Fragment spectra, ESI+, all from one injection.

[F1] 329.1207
strong (>30%): 73.065 [C4H9O+] 145.086 [C7H13O3+] 185.042 [C6H10NaO5+] 329.121 [C13H22NaO8+ (precursor)]
medium (5-30%): 167.068 [C7H12NaO3+] 217.107 [C10H17O5+] 239.089 [C10H16NaO5+]
weak (<5%): 55.055 [C4H7+] 89.060 123.042 257.064 [C9H14NaO7+] 265.039 285.095 [C11H18NaO7+]
Result: Likely formula C13H22O8 ([M+Na]+, ion C13H22NaO8+). RT 347 s.

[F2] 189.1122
strong (>30%): 83.086 [C6H11+] 97.101 [C7H13+] 125.096 [C8H13O+] 189.112 [C9H17O4+ (precursor)]
medium (5-30%): 55.055 [C4H7+] 67.055 [C5H7+] 69.034 [C4H5O+] 69.070 [C5H9+] 79.055 [C6H7+] 81.070 [C6H9+] 107.086 [C8H11+] 135.080 [C9H11O+] 153.091 [C9H13O2+] 171.102 [C9H15O3+]
weak (<5%): 55.018 [C3H3O+] 93.070 [C7H9+] 143.107 [C8H15O2+]
Result: Level 2: Azelaic acid | C9H16O4 | [M+H]+ | O=C(O)CCCCCCCC(=O)O Lipid shorthand: FA 9:1;O2. Compound class: Lipids and lipid-like molecules / Fatty Acyls. RT 348 s.

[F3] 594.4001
strong (>30%): 140.107 [C8H14NO+] 162.128 [C11H16N+] 594.401 [C33H56NO8+ (precursor)]
medium (5-30%): 61.029 [C2H5O2+] 70.066 [C4H8N+] 84.080 [C5H10N+] 95.085 [C7H11+] 102.886 112.112 [C7H14N+] 113.096 [C7H13O+] 191.852 313.884 433.806 503.697 516.729 576.389 [C33H54NO7+]
Result: Composition C33H56NO8+; not identified further. Class: Steroids and steroid derivatives. RT 346 s.

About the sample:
MS platform: Q Exactive
Sample: method: reverse phase C18, positive ESI, Q Exactive; extract: methanol-water 1:1; material: Pickles
Data set: Burger ingredients common human diet
Tags: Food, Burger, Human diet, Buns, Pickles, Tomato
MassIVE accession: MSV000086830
